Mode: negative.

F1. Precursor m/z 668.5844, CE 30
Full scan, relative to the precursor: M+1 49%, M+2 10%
[394.3687 40] [C25H48NO2-] [408.3835 39] [574.5562 71] [C38H72NO2- (loss of C2H6O4)] [604.5664 46] [C39H74NO3- (loss of CH2O2 + H2O)] [622.5771 1000] [C39H76NO4- (loss of CH2O2)]
Best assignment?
Ion formula C40H78NO6-; adduct and structure open. Likely class: Fatty Acyls. Eluted at 12.8 min.

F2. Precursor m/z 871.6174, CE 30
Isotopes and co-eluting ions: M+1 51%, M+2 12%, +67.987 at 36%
[112.9853 1000] [C2H2NaO4-] [743.6061 256]
Which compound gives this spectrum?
Ion formula C45H89N2NaO10P-; adduct and structure open. Another ion of the same compound would help confirm this. Eluted at 12.8 min.

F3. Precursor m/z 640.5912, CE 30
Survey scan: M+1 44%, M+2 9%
[211.2066 31] [321.3159 64] [C22H41O-] [339.3255 62] [C22H43O2-] [364.3581 219] [C24H46NO-] [380.3530 45] [C24H46NO2-] [546.5615 75] [C37H72NO- (loss of C2H6O4)] [562.5560 111] [C37H72NO2- (loss of C2H6O3)] [594.5823 1000] [C38H76NO3- (loss of CH2O2)]
Which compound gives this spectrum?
Ion formula C39H78NO5-; adduct and structure open. Eluted at 12.8 min.

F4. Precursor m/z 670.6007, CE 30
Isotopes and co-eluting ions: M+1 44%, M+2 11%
[272.2592 44] [C16H34NO2-] [606.5830 38] [624.5928 1000] [C39H78NO4- (loss of CH2O2)]
What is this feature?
Ion formula C40H80NO6-; adduct and structure open. Likely class: Sphingolipids. Eluted at 12.9 min.

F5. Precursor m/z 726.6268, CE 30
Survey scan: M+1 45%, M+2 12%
[265.2171 46] [C17H29O2-] [279.2326 72] [C18H31O2-] [337.3473 58] [C23H45O-] [382.3687 47] [C24H48NO2-] [383.3526 275] [C24H47O3-] [426.3947 131] [C26H52NO3-] [438.3947 125] [C27H52NO3-] [680.6192 1000] [C42H82NO5- (loss of CH2O2)]
Which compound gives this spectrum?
Ion formula C43H84NO7-; adduct and structure open. Likely class: Sphingolipids. Eluted at 12.9 min.

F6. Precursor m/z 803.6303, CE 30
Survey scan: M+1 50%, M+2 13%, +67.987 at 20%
[168.0428 163] [C4H11NO4P-] [743.6066 1000] [C42H84N2O6P- (loss of C2H4O2)]
What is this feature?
[M+HCOO]- of SM 38:1;O2, C43H87N2O6P. Eluted at 12.9 min.

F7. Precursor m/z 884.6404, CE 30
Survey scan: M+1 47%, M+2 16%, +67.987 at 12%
[112.9852 113] [148.8208 48] [148.8264 47] [148.8326 120] [148.8384 58] [148.8444 50] [279.2328 1000] [C18H31O2-] [337.3109 313] [C22H41O2-] [562.3877 51] [C29H57NO7P-] [824.6169 96] [C47H87NO8P- (loss of C2H4O2)]
What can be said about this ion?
Level 3: PC 18:2_22:1 | C48H90NO8P | [M+HCOO]-. Eluted at 12.9 min.

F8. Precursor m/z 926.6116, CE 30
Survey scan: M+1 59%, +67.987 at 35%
[82.8853 39] [110.9599 43] [112.9853 1000] [C2H2NaO4-] [119.0399 39] [207.9195 35] [279.2341 60] [280.9852 38] [406.4879 38] [489.6845 41] [696.6423 45]
Annotation?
Ion formula C48H90NNaO12P-; adduct and structure open. Another ion of the same compound would help confirm this. Eluted at 12.9 min.

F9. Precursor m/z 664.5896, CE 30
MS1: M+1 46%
[233.1906 259] [C16H25O-] [238.2169 217] [C15H28NO-] [251.2011 158] [C16H27O2-] [366.3736 764] [C24H48NO-] [389.3204 98] [392.3889 272] [C26H50NO-] [406.3665 113] [588.5714 1000] [C39H74NO2- (loss of C2H4O3)] [610.5093 94] [618.5817 377] [C40H76NO3- (loss of CH2O2)]
Which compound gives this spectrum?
Ion formula C41H78NO5-; adduct and structure open. Eluted at 12.9 min.

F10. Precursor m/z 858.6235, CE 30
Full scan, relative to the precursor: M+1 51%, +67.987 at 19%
[279.2326 1000] [C18H31O2-] [281.2482 84] [C18H33O2-] [309.2797 36] [311.2952 362] [C20H39O2-] [536.3715 49] [C27H55NO7P-] [798.6006 97] [C45H85NO8P- (loss of C2H4O2)]
Best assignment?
Level 3: PC 18:2_20:0 | C46H88NO8P | [M+HCOO]-. Eluted at 13.0 min.

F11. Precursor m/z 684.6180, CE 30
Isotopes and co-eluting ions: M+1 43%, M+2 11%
[272.2592 72] [C16H34NO2-] [337.3468 50] [C23H45O-] [408.3842 51] [C26H50NO2-] [620.5996 37] [638.6084 1000] [C40H80NO4- (loss of CH2O2)]
Best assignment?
Ion formula C41H82NO6-; adduct and structure open. Likely class: Sphingolipids. Eluted at 13.1 min.

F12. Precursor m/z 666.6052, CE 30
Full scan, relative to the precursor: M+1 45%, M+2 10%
[209.1908 94] [C14H25O-] [235.2066 128] [C16H27O-] [349.3469 85] [C24H45O-] [364.3582 97] [C24H46NO-] [366.3735 103] [C24H48NO-] [367.3582 82] [C24H47O2-] [392.3896 448] [C26H50NO-] [588.5721 89] [C39H74NO2- (loss of C2H6O3)] [590.5876 151] [C39H76NO2- (loss of C2H4O3)] [620.5986 1000] [C40H78NO3- (loss of CH2O2)]
What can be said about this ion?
Ion formula C41H80NO5-; adduct and structure open. Eluted at 13.1 min.

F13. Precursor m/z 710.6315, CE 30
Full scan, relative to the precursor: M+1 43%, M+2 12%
[265.2171 452] [C17H29O2-] [366.3734 127] [C24H48NO-] [367.3578 348] [C24H47O2-] [392.3891 55] [C26H50NO-] [408.3845 66] [C26H50NO2-] [410.3996 567] [C26H52NO2-] [422.3999 512] [C27H52NO2-] [628.6027 131] [C42H78NO2- (loss of CH6O4)] [646.6129 72] [C42H80NO3- (loss of CH2O2 + H2O)] [664.6237 1000] [C42H82NO4- (loss of CH2O2)]
Which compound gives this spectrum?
Ion formula C43H84NO6-; adduct and structure open. Likely class: Sphingolipids. Eluted at 13.1 min.

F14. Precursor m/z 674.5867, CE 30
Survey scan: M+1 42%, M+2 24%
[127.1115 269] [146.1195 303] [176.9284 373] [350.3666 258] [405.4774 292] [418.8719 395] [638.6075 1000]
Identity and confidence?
Not annotated. Eluted at 13.1 min.

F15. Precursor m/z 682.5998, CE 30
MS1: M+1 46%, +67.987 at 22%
[240.2330 55] [C15H30NO-] [337.3464 49] [C23H45O-] [365.3414 47] [C24H45O2-] [383.3532 59] [C24H47O3-] [408.3843 89] [C26H50NO2-] [424.3785 45] [C26H50NO3-] [588.5712 82] [C39H74NO2- (loss of C2H6O4)] [606.5813 38] [618.5804 42] [C40H76NO3- (loss of CH2O2 + H2O)] [636.5924 1000] [C40H78NO4- (loss of CH2O2)]
Annotation?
Ion formula C41H80NO6-; adduct and structure open. Eluted at 13.2 min.

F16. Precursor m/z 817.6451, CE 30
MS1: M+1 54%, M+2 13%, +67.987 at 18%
[168.0427 193] [C4H11NO4P-] [279.2324 63] [C18H31O2-] [280.2359 61] [757.6220 1000] [C43H86N2O6P- (loss of C2H4O2)]
Best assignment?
Lipid: SM 39:1;O2 (C44H89N2O6P, [M+HCOO]-). Sum composition; the individual chains are not resolved. Eluted at 13.2 min.

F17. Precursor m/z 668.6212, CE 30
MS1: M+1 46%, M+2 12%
[108.9089 39] [272.2586 38] [313.9697 37] [367.3584 67] [C24H47O2-] [392.3897 253] [C26H50NO-] [408.3829 57] [C26H50NO2-] [536.7853 40] [574.5942 97] [C39H76NO- (loss of C2H6O4)] [590.5882 117] [C39H76NO2- (loss of C2H6O3)] [622.6142 1000] [C40H80NO3- (loss of CH2O2)]
What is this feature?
Ion formula C41H82NO5-; adduct and structure open. Likely class: Sphingolipids. Eluted at 13.3 min.

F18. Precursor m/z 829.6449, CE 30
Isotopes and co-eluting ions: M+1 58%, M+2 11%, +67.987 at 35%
[78.9583 52] [O3P-] [168.0429 237] [C4H11NO4P-] [279.2329 49] [C18H31O2-] [280.2351 32] [281.2483 47] [C18H33O2-] [301.1660 89] [769.6222 1000] [C44H86N2O6P- (loss of C2H4O2)]
Best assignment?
Level 3: SM 40:2;O2 | C45H89N2O6P | [M+HCOO]-. Sum composition; the individual chains are not resolved. Eluted at 13.3 min.

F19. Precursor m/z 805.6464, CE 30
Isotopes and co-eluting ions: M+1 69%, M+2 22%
[148.8174 60] [148.8230 75] [148.8285 120] [148.8357 144] [148.8413 71] [148.8470 55] [168.0428 205] [C4H11NO4P-] [281.2478 121] [C18H33O2-] [627.5197 59] [745.6210 1000] [C42H86N2O6P- (loss of C2H4O2)]
Annotation?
Fragments are those of a sphingomyelin. Mass fits SM 38:0;O2, C43H89N2O6P, as [M+HCOO]-. Eluted at 13.4 min.

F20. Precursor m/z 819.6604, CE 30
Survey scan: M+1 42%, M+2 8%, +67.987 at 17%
[78.9586 77] [O3P-] [168.0430 277] [C4H11NO4P-] [263.3267 51] [281.2478 60] [C18H33O2-] [664.3523 57] [759.6371 1000] [C43H88N2O6P- (loss of C2H4O2)] [769.6247 83] [C44H86N2O6P- (loss of CH6O2)]
Annotation?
SM 39:0;O2, C44H91N2O6P, [M+HCOO]-; sphingomyelin by its class-specific fragments. Eluted at 13.5 min.

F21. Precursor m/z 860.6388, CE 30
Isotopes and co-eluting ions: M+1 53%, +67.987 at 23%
[281.2483 1000] [C18H33O2-] [309.2798 34] [311.2952 405] [C20H39O2-] [536.3735 48] [C27H55NO7P-] [800.6207 64]
What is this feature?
Fragments are those of a phosphatidylcholine. Mass fits PC 18:1_20:0, C46H90NO8P, as [M+HCOO]-. Eluted at 13.8 min.

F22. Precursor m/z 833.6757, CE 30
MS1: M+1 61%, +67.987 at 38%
[148.8129 111] [148.8298 272] [148.8371 156] [148.8425 138] [148.8483 110] [168.0427 149] [C4H11NO4P-] [281.2483 255] [C18H33O2-] [282.2516 217] [283.2636 154] [C18H35O2-] [773.6526 1000] [C44H90N2O6P- (loss of C2H4O2)]
Identity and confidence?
[M+HCOO]- of SM 40:0;O2, C45H93N2O6P (rule-based lipid annotation). Eluted at 14.0 min.

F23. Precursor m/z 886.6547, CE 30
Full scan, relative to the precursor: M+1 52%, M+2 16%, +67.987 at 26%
[279.2327 1000] [C18H31O2-] [281.2487 33] [339.3265 358] [C22H43O2-] [564.4044 55] [C29H59NO7P-] [826.6335 44] [C47H89NO8P- (loss of C2H4O2)]
What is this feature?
PC 18:2_22:0, C48H92NO8P, [M+HCOO]-; phosphatidylcholine by its class-specific fragments. Double-bond positions are not determined. Eluted at 14.0 min.

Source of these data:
Source: Helicoverpa armigera
MS platform: Thermo Fusion Tribrid Orbitrap
Medium: artificial diet
Method: negative mode
Time: early response (0.5-6 h)
Material: whole larvae
Treatment: artificial diet (control)
Run details: sample source: Early
Dataset: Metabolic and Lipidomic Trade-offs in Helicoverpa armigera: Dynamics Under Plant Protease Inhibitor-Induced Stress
